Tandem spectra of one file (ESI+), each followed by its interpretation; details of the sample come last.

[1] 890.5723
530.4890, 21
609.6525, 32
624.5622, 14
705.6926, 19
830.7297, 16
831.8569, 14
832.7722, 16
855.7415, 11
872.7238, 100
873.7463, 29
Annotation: No annotation. RT = 46.6 min

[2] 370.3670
324.3622, 11 = C22H46N+
352.3576, 100 = C23H46NO+
Annotation: C23H48NO2+; most likely C23H47NO2 as [M+H]+. No structure assigned. Estimated probability 0.88. RT = 35.4 min

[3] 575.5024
95.0855, 61 = C7H11+
97.1011, 14 = C7H13+
109.1011, 38 = C8H13+
121.1011, 13 = C9H13+
123.1168, 29 = C9H15+
135.1167, 11 = C10H15+
137.1322, 13 = C10H17+
239.2364, 14 = C16H31O+
263.2365, 17 = C18H31O+
575.5026, 100 = C37H67O4+ (precursor)
Annotation: C37H67O4+; most likely C37H68O5 as [M+H-H2O]+. No structure assigned. Estimated probability 0.95. RT = 45.1 min

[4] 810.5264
95.0854, 5 = C7H11+
119.0854, 5 = C9H11+
121.1007, 5 = C9H13+
133.1010, 5 = C10H13+
184.0731, 100
203.1783, 4 = C15H23+
265.2521, 6 = C18H33O+
339.2889, 37 = C21H39O3+
625.5177, 40
Annotation: Lipid: PS 38:5 (C44H76NO10P, [M+H]+). Sum composition; the individual chains are not resolved. RT = 45.7 min

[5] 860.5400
91.0543, 32 = C7H7+
95.0854, 21 = C7H11+
105.0699, 23 = C8H9+
119.0854, 37 = C9H11+
121.1012, 24 = C9H13+
133.1012, 24 = C10H13+
184.0730, 100
203.1792, 40 = C15H23+
389.3042, 66 = C25H41O3+
675.5337, 66
Annotation: Level 3: PS 42:8 | C48H78NO10P | [M+H]+. RT = 44.5 min

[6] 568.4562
102.0914, 9 = C5H12NO+
123.1167, 29 = C9H15+
311.2940, 26 = C20H39O2+
368.3520, 100 = C23H46NO2+
394.3672, 6 = C25H48NO2+
568.4559, 4 = C33H62NO6+ (precursor)
Annotation: C33H62NO6+; most likely C33H61NO6 as [M+H]+. No structure assigned. Class: Fatty Acyls. Estimated probability 0.97. RT = 43.1 min.
Chance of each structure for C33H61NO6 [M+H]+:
  CCCCCCCCCCCCCCCCCC(=O)OCCN1C(C)(C)CC(OC(=O)CCC(=O)O)CC1(C)C (in silico): 22%
  not listed: 78%

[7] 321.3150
95.0856, 11 = C7H11+
97.1012, 13 = C7H13+
109.1012, 9 = C8H13+
111.1169, 9 = C8H15+
121.1012, 4 = C9H13+
123.1169, 6 = C9H15+
135.1168, 6 = C10H15+
149.1324, 4 = C11H17+
303.3047, 20 = C22H39+
321.3148, 100 = C22H41O+ (precursor)
Annotation: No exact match. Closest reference: Lactobacillic acid, CCCCCCC1CC1CCCCCCCCCC(=O)O ([M+H-H2O]+ 279.2682), shifted by +42.0470 (+C3H6). Ion formula C22H41O+. RT = 37.0 min

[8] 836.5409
95.0855, 8 = C7H11+
97.1014, 5 = C7H13+
109.1011, 7 = C8H13+
119.0852, 5 = C9H11+
121.1010, 7 = C9H13+
135.1165, 6 = C10H15+
184.0730, 100
265.2522, 6 = C18H33O+
339.2896, 11 = C21H39O3+
651.5325, 71
Annotation: [M+H]+ of PS 40:6, C46H78NO10P (rule-based lipid annotation). RT = 46.3 min

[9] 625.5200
91.0542, 38 = C7H7+
93.0699, 31 = C7H9+
95.0855, 63 = C7H11+
105.0699, 30 = C8H9+
109.1011, 43 = C8H13+
117.0698, 27 = C9H9+
119.0854, 30 = C9H11+
131.0854, 37 = C10H11+
145.1010, 23 = C11H13+
625.5159, 100 = C41H69O4+ (precursor)
Annotation: C41H69O4+; most likely C41H70O5 as [M+H-H2O]+. No structure assigned. Estimated probability 0.98. RT = 43.7 min

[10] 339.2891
95.0856, 14 = C7H11+
97.1012, 13 = C7H13+
109.1012, 11 = C8H13+
111.1169, 7 = C8H15+
121.1011, 13 = C9H13+
123.1167, 5 = C9H15+
135.1168, 13 = C10H15+
149.1324, 7 = C11H17+
265.2522, 5 = C18H33O+
339.2891, 100 = C21H39O3+ (precursor)
Annotation: Ion formula C21H39O3+; adduct and structure open. Estimated probability 1.00. RT = 42.0 min

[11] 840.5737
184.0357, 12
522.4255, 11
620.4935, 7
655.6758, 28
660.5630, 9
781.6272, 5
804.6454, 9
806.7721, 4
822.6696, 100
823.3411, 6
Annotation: No confident match or formula. RT = 37.6 min

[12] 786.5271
95.0856, 11 = C7H11+
109.1012, 8 = C8H13+
121.1011, 6 = C9H13+
135.1166, 6 = C10H15+
184.0731, 84
263.2364, 7 = C18H31O+
265.2525, 10 = C18H33O+
339.2893, 6 = C21H39O3+
601.5181, 100 = C39H69O4+
645.4836, 5 = C36H70O7P+
Annotation: [M+H]+ of PS 36:3, C42H76NO10P (rule-based lipid annotation). Sum composition; the individual chains are not resolved. RT = 46.3 min

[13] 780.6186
184.0732, 18 = C9H12O4+•
227.2002, 99 = C14H27O2+
255.2317, 100 = C16H31O2+
Annotation: C42H86NO11+; most likely C42H82O11 as [M+NH4]+. No structure assigned. Estimated probability 0.96. RT = 44.9 min.
Chance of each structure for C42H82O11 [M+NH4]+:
  CCCCCCCCCCCCCC(=O)OCCOCCOCCOCCOCCOCCOCCOCCOC(=O)CCCCCCCCCCC (in silico): 21%
  not listed: 79%

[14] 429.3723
149.0960, 7 = C10H13O+
163.1117, 19 = C11H15O+
165.0908, 100 = C10H13O2+
175.1117, 6 = C12H15O+
177.0908, 10 = C11H13O2+
191.1064, 11 = C12H15O2+
205.1221, 14 = C13H17O2+
219.1378, 11 = C14H19O2+
233.1534, 6 = C15H21O2+
429.3724, 52 = C29H49O2+ (precursor)
Annotation: Ion formula C29H49O2+; adduct and structure open. Estimated probability 0.98. RT = 45.3 min

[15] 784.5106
91.0542, 9 = C7H7+
95.0855, 15 = C7H11+
105.0698, 6 = C8H9+
109.1011, 7 = C8H13+
119.0855, 8 = C9H11+
184.0730, 100
203.1791, 14 = C15H23+
239.2356, 7 = C16H31O+
313.2735, 83 = C19H37O3+
599.5015, 74 = C39H67O4+
Annotation: Level 3: PS 36:4 | C42H74NO10P | [M+H]+. Only the total of carbons and double bonds is known. RT = 44.9 min

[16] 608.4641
104.1071, 54 = C5H14NO+
184.0732, 100 = C5H15NO4P+
496.2692, 9
552.3315, 6
590.4540, 11 = C32H65NO6P+
608.4641, 22 = C32H67NO7P+ (precursor)
Annotation: Fragments are those of a lysophosphatidylcholine. Mass fits LPC 24:0, C32H66NO7P, as [M+H]+. RT = 44.6 min

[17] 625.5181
91.0543, 30 = C7H7+
93.0700, 25 = C7H9+
95.0856, 51 = C7H11+
105.0699, 23 = C8H9+
109.1012, 32 = C8H13+
119.0856, 33 = C9H11+
121.1012, 32 = C9H13+
135.1169, 25 = C10H15+
339.2892, 100 = C21H39O3+
625.5182, 46 = C41H69O4+ (precursor)
Annotation: C41H69O4+; most likely C41H70O5 as [M+H-H2O]+. No structure assigned. Estimated probability 0.98. RT = 44.8 min

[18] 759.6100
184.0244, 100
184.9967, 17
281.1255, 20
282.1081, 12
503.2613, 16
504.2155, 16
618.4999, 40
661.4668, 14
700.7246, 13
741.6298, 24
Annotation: No confident match or formula. RT = 45.4 min

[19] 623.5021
91.0542, 73 = C7H7+
93.0699, 58 = C7H9+
95.0856, 100 = C7H11+
105.0699, 52 = C8H9+
109.1012, 59 = C8H13+
117.0698, 51 = C9H9+
119.0855, 52 = C9H11+
131.0854, 63 = C10H11+
145.1010, 39 = C11H13+
623.5024, 83 = C41H67O4+ (precursor)
Annotation: Ion formula C41H67O4+; adduct and structure open. Estimated probability 0.98. RT = 41.5 min

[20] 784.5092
184.0731, 100 = C5H15NO4P+
313.2737, 17 = C19H37O3+
599.5020, 20 = C39H67O4+
Annotation: C42H75NO10P+; most likely C42H74NO10P as [M+H]+. No structure assigned. Class: Glycerophospholipids. Estimated probability 0.99. RT = 43.8 min

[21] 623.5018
91.0543, 64 = C7H7+
93.0698, 60 = C7H9+
95.0855, 92 = C7H11+
105.0699, 52 = C8H9+
109.1011, 58 = C8H13+
119.0854, 68 = C9H11+
121.1011, 46 = C9H13+
133.1012, 59 = C10H13+
337.2734, 100 = C21H37O3+
623.5039, 78 = C41H67O4+ (precursor)
Annotation: C41H67O4+; most likely C41H68O5 as [M+H-H2O]+. No structure assigned. Estimated probability 0.93. RT = 39.2 min

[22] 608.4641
104.1071, 54 = C5H14NO+
184.0732, 100 = C5H15NO4P+
590.4540, 9 = C32H65NO6P+
608.4642, 16 = C32H67NO7P+ (precursor)
Annotation: [M+H]+ of LPC 24:0, C32H66NO7P (rule-based lipid annotation). The spectrum gives chain length, not branching or attachment site. RT = 45.7 min

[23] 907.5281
265.0081, 4 = C6H11NaO8P+
283.0187, 100 = C6H13NaO9P+
339.2890, 6
625.5179, 13
647.4998, 14
Annotation: C47H81NaO13P+; most likely C47H81O13P as [M+Na]+. No structure assigned. Class: Glycerophospholipids. Estimated probability 0.98. RT = 44.0 min

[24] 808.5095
95.0855, 7 = C7H11+
105.0702, 5 = C8H9+
109.1010, 6 = C8H13+
119.0854, 5 = C9H11+
184.0731, 100
185.0768, 5
203.1792, 7 = C15H23+
263.2368, 5 = C18H31O+
337.2735, 37 = C21H37O3+
623.5026, 37
Annotation: Level 3: PS 38:6 | C44H74NO10P | [M+H]+. Sum composition; the individual chains are not resolved. RT = 40.3 min

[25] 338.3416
95.0856, 13 = C7H11+
97.1012, 19 = C7H13+
109.1012, 11 = C8H13+
111.1169, 13 = C8H15+
114.0913, 12 = C6H12NO+
135.1168, 13 = C10H15+
149.1324, 12 = C11H17+
303.3046, 31 = C22H39+
321.3149, 35 = C22H41O+
338.3417, 100 = C22H44NO+ (precursor)
Annotation: C22H44NO+; most likely C22H43NO as [M+H]+. No structure assigned. Class: Fatty Acyls. Estimated probability 0.97. RT = 38.7 min

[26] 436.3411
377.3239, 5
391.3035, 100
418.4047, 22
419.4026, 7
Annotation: Unknown. RT = 41.9 min

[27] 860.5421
91.0542, 15 = C7H7+
95.0856, 20 = C7H11+
105.0700, 16 = C8H9+
109.1012, 18 = C8H13+
119.0857, 15 = C9H11+
121.1012, 15 = C9H13+
133.1010, 15 = C10H13+
184.0730, 100
389.3042, 21 = C25H41O3+
675.5336, 95
Annotation: [M+H]+ of PS 42:8, C48H78NO10P (rule-based lipid annotation). Only the total of carbons and double bonds is known. RT = 45.6 min

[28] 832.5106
91.0543, 33 = C7H7+
93.0699, 25 = C7H9+
95.0855, 31 = C7H11+
105.0697, 30 = C8H9+
119.0854, 44 = C9H11+
133.1010, 37 = C10H13+
184.0730, 40
203.1788, 50 = C15H23+
361.2734, 100 = C23H37O3+
647.5020, 75
Annotation: [M+H]+ of PS 40:8, C46H74NO10P (rule-based lipid annotation). Sum composition; the individual chains are not resolved. RT = 39.2 min

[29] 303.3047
95.0856, 6 = C7H11+
107.0856, 4 = C8H11+
109.1012, 6 = C8H13+
121.1012, 11 = C9H13+
123.1169, 4 = C9H15+
135.1169, 17 = C10H15+
149.1325, 13 = C11H17+
163.1481, 8 = C12H19+
177.1637, 5 = C13H21+
303.3047, 100 = C22H39+ (precursor)
Annotation: Ion formula C22H39+; adduct and structure open. Estimated probability 1.00. RT = 37.3 min.
Chance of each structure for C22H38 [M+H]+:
  CCC=CCC=CCC=CCC=CCCCCCCCCC (in silico): 11%
  not listed: 89%

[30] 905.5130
265.0080, 4 = C6H11NaO8P+
283.0186, 100 = C6H13NaO9P+
623.5026, 17
645.4843, 20
Annotation: [M+Na]+ of PI 38:6, C47H79O13P. Estimated probability 0.98. RT = 41.6 min

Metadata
Source: Mus musculus; MERS coronavirus
Mass spectrometer: LTQ Orbitrap Velos
Sample metadata: strain: C57BL/6J-hDPP4; time: day 4; method: lipidomics LC-MS/MS positive mode, LTQ Orbitrap Velos, HSS T3; material: lung; dose: 5x10^6 pfu; treatment: icMERS-CoV MA1 infection, 5x10^6 pfu
Data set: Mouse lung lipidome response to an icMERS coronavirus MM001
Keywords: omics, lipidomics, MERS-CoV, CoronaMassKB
